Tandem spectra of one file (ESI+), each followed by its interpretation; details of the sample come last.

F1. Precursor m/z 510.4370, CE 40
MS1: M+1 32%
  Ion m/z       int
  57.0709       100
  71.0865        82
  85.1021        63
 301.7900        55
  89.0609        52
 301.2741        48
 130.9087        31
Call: Likely formula C27H56O7 ([M+NH4]+, ion C27H60NO7+). Class: Organooxygen compounds. Retention 148 s.
Structure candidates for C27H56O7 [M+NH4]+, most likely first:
- 45% CCCCCCCCCCCCCCCOCCOCCOCCOCCOCCOCCO
- 55% other
Annotated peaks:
- 57.0709 = C4H9+
- 71.0865 = C5H11+
- 85.1021 = C6H13+

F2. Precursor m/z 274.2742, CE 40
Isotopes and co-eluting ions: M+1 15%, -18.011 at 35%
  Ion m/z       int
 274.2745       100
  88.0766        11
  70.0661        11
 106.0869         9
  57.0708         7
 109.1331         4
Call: The ion is C16H36NO2+. Retention 148 s.
Annotated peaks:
- 57.0708 = C4H9+
- 70.0661 = C4H8N+
- 88.0766 = C4H10NO+
- 106.0869 = C4H12NO2+
- 274.2745 = C16H36NO2+ precursor

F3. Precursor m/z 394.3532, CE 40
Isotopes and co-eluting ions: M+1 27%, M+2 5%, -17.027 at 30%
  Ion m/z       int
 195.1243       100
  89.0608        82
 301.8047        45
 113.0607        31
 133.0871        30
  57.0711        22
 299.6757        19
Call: Likely formula C21H44O5 ([M+NH4]+, ion C21H48NO5+). Class: Organooxygen compounds. Retention 148 s.
Structure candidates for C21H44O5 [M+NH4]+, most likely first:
- 13% 2-[2-[2-(2-tridecoxyethoxy)ethoxy]ethoxy]ethanol, CCCCCCCCCCCCCOCCOCCOCCOCCO
- 6% 2-[2-[2-(2-tridecan-7-yloxyethoxy)ethoxy]ethoxy]ethanol, CCCCCCC(CCCCCC)OCCOCCOCCOCCO
- 4% CCCCCCCCCCCC(C)OCCOCCOCCOCCO (in silico)
- 77% other
Annotated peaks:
- 57.0711 = C4H9+
- 113.0607 = C6H9O2+
- 195.1243 = C8H19O5+

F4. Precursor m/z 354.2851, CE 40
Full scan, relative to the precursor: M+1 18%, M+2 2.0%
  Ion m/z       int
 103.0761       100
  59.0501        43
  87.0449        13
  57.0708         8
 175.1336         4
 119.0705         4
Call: Likely formula C17H36O6 ([M+NH4]+, ion C17H40NO6+). Class: Organooxygen compounds. Retention 149 s.
Structure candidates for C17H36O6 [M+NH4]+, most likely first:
- 38% CCCCOCCOCCOCOCCOCCOCCCC
- 62% other
Annotated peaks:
- 57.0708 = C4H9+
- 59.0501 = C3H7O+
- 87.0449 = C4H7O2+
- 103.0761 = C5H11O2+
- 119.0705 = C5H11O3+
- 175.1336 = C9H19O3+

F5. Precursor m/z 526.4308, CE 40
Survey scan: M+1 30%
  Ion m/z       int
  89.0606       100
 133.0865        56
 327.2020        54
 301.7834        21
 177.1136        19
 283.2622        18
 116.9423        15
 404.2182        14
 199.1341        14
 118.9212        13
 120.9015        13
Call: Likely formula C27H56O8 ([M+NH4]+, ion C27H60NO8+). Class: Organooxygen compounds. Retention 151 s.
Structure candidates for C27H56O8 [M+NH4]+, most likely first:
- 19% CCCCCCCCCCCCCOCCOCCOCCOCCOCCOCCOCCO
- 10% CCCCCCCCCCCC(C)OCCOCCOCCOCCOCCOCCOCCO (in silico)
- 71% other
Annotated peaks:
- 199.1341 = C11H19O3+

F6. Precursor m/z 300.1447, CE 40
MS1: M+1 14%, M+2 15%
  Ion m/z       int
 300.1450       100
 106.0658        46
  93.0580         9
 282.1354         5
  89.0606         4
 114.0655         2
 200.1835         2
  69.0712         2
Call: Ion C14H22NO6+; neutral C14H21NO6, RDBE 5; structure open. Retention 152 s.
Annotated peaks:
- 69.0712 = C5H9+
- 89.0606 = C4H9O2+
- 93.0580 = C6H7N+•
- 106.0658 = C7H8N+
- 282.1354 = C14H20NO5+ (H2O lost)
- 300.1450 = C14H22NO6+ precursor

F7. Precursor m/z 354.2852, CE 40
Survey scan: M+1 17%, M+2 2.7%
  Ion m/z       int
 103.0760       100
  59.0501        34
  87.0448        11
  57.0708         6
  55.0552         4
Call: Likely formula C17H36O6 ([M+NH4]+, ion C17H40NO6+). Class: Organooxygen compounds. Retention 153 s.
Structure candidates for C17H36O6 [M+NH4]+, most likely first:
- 38% CCCCOCCOCCOCOCCOCCOCCCC
- 62% other
Annotated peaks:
- 55.0552 = C4H7+
- 57.0708 = C4H9+
- 59.0501 = C3H7O+
- 87.0448 = C4H7O2+
- 103.0760 = C5H11O2+

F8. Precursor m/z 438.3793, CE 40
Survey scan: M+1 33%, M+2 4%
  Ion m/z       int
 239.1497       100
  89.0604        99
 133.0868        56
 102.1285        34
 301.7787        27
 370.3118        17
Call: The ion is C23H52NO6+. Class: Organooxygen compounds. Retention 154 s.
Annotated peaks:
- 239.1497 = C10H23O6+

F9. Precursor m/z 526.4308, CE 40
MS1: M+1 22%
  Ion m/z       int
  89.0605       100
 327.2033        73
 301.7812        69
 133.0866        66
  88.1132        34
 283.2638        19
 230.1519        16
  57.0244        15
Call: The ion is C27H60NO8+. Class: Organooxygen compounds. Retention 156 s.
Annotated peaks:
- 327.2033 = C14H31O8+

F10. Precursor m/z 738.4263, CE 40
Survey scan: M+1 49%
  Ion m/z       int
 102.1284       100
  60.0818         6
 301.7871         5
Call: Unassigned. Retention 156 s.

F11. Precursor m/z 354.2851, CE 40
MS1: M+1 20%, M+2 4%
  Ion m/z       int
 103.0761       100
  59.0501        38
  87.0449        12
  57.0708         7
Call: Likely formula C17H36O6 ([M+NH4]+, ion C17H40NO6+). Retention 158 s.
Structure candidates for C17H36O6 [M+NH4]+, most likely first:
- 38% CCCCOCCOCCOCOCCOCCOCCCC
- 62% other
Annotated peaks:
- 57.0708 = C4H9+
- 59.0501 = C3H7O+
- 87.0449 = C4H7O2+
- 103.0761 = C5H11O2+

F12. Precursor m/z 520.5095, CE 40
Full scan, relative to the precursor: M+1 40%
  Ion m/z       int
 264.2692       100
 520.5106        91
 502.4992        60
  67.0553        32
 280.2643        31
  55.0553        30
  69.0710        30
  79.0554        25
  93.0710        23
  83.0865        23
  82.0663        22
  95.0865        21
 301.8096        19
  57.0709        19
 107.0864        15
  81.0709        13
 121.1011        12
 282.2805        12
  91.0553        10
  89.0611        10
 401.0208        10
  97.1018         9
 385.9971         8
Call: Level 3: Cer 18:1;O2/16:0 | C34H67NO3 | [M+H-H2O]+. Retention 158 s.
Annotated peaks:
- 55.0553 = C4H7+
- 57.0709 = C4H9+
- 67.0553 = C5H7+
- 69.0710 = C5H9+
- 79.0554 = C6H7+
- 81.0709 = C6H9+
- 82.0663 = C5H8N+
- 83.0865 = C6H11+
- 91.0553 = C7H7+
- 93.0710 = C7H9+
- 95.0865 = C7H11+
- 97.1018 = C7H13+
- 107.0864 = C8H11+
- 121.1011 = C9H13+
- 282.2805 = C18H36NO+
- 520.5106 = C34H66NO2+ precursor

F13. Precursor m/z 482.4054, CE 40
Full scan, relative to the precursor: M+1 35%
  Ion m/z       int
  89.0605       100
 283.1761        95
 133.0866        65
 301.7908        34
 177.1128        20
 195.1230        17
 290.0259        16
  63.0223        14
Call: Likely formula C25H52O7 ([M+NH4]+, ion C25H56NO7+). Class: Organooxygen compounds. Retention 159 s.
Structure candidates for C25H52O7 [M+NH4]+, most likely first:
- 28% CCCCCCCCCCCCCOCCOCCOCCOCCOCCOCCO
- 6% CCCCCCCCCCCC(C)OCCOCCOCCOCCOCCOCCO (in silico)
- 66% other
Annotated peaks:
- 195.1230 = C8H19O5+
- 283.1761 = C12H27O7+

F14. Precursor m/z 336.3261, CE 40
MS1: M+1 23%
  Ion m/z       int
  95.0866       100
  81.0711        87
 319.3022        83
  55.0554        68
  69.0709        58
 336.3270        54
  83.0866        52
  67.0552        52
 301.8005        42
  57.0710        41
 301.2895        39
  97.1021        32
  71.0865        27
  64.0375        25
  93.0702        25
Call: The ion is C22H42NO+. Retention 160 s.
Annotated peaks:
- 55.0554 = C4H7+
- 57.0710 = C4H9+
- 67.0552 = C5H7+
- 69.0709 = C5H9+
- 71.0865 = C5H11+
- 81.0711 = C6H9+
- 83.0866 = C6H11+
- 93.0702 = C7H9+
- 95.0866 = C7H11+
- 97.1021 = C7H13+
- 319.3022 = C22H39O+ (NH3 lost)
- 336.3270 = C22H42NO+ precursor

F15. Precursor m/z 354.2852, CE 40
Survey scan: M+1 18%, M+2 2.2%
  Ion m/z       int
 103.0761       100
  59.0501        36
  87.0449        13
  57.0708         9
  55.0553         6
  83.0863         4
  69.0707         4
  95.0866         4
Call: Likely formula C17H36O6 ([M+NH4]+, ion C17H40NO6+). Class: Organooxygen compounds. Retention 162 s.
Structure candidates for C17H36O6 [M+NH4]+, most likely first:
- 38% CCCCOCCOCCOCOCCOCCOCCCC
- 62% other
Annotated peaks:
- 55.0553 = C4H7+
- 57.0708 = C4H9+
- 59.0501 = C3H7O+
- 69.0707 = C5H9+
- 83.0863 = C6H11+
- 87.0449 = C4H7O2+
- 95.0866 = C7H11+
- 103.0761 = C5H11O2+

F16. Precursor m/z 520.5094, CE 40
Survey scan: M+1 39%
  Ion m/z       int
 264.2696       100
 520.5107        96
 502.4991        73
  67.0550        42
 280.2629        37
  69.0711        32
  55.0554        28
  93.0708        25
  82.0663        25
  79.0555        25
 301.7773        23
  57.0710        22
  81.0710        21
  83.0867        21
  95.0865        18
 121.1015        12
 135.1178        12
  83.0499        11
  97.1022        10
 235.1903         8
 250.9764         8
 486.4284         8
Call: ceramide; Cer 18:1;O2/16:0; C34H67NO3; [M+H-H2O]+. Retention 162 s.
Annotated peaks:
- 55.0554 = C4H7+
- 57.0710 = C4H9+
- 67.0550 = C5H7+
- 69.0711 = C5H9+
- 79.0555 = C6H7+
- 81.0710 = C6H9+
- 82.0663 = C5H8N+
- 83.0499 = C5H7O+
- 83.0867 = C6H11+
- 93.0708 = C7H9+
- 95.0865 = C7H11+
- 97.1022 = C7H13+
- 121.1015 = C9H13+
- 135.1178 = C10H15+
- 264.2696 = C18H34N+
- 520.5107 = C34H66NO2+ precursor

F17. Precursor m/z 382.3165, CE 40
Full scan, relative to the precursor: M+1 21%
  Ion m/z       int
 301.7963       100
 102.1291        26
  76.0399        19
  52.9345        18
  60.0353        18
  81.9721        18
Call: Unknown. Retention 163 s.

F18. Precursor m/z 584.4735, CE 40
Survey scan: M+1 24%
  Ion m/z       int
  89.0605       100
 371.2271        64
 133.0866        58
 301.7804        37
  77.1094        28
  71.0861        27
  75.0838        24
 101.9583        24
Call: Likely formula C30H62O9 ([M+NH4]+, ion C30H66NO9+). Class: Organooxygen compounds. Retention 163 s.
Structure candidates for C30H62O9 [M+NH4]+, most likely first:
- 48% CCCCCCCCCCCCCCOCCOCCOCCOCCOCCOCCOCCOCCO
- 52% other
Annotated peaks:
- 71.0861 = C5H11+
- 89.0605 = C4H9O2+
- 133.0866 = C6H13O3+

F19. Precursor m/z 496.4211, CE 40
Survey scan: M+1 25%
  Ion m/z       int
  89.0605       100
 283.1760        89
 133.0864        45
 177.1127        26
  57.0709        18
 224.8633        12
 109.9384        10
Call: Likely formula C26H54O7 ([M+NH4]+, ion C26H58NO7+). Class: Organooxygen compounds. Retention 165 s.
Structure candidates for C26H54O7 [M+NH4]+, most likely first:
- 30% 3,6,9,12,15,18-Hexaoxadotriacontan-1-ol, CCCCCCCCCCCCCCOCCOCCOCCOCCOCCOCCO
- 7% CCCCCCCCCCCCC(C)OCCOCCOCCOCCOCCOCCO (in silico)
- 63% other
Annotated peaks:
- 57.0709 = C4H9+
- 283.1760 = C12H27O7+

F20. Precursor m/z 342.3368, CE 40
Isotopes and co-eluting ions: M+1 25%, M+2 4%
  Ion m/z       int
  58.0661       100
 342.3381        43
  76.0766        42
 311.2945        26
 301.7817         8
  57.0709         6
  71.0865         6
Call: Likely formula C21H43NO2 ([M+H]+, ion C21H44NO2+). Class: Fatty Acyls. Retention 166 s.
Structure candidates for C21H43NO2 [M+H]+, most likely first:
- 7% N-(2-hydroxyethyl)-N-methyloctadecanamide, CCCCCCCCCCCCCCCCCC(=O)N(C)CCO
- 3% 2-(methylamino)ethyl octadecanoate, CCCCCCCCCCCCCCCCCC(=O)OCCNC
- 90% other
Annotated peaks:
- 57.0709 = C4H9+
- 58.0661 = C3H8N+
- 71.0865 = C5H11+
- 76.0766 = C3H10NO+
- 342.3381 = C21H44NO2+ precursor

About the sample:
MS platform: Thermo Q Exactive HF hybrid Orbitrap
Run details: run type: blank
Data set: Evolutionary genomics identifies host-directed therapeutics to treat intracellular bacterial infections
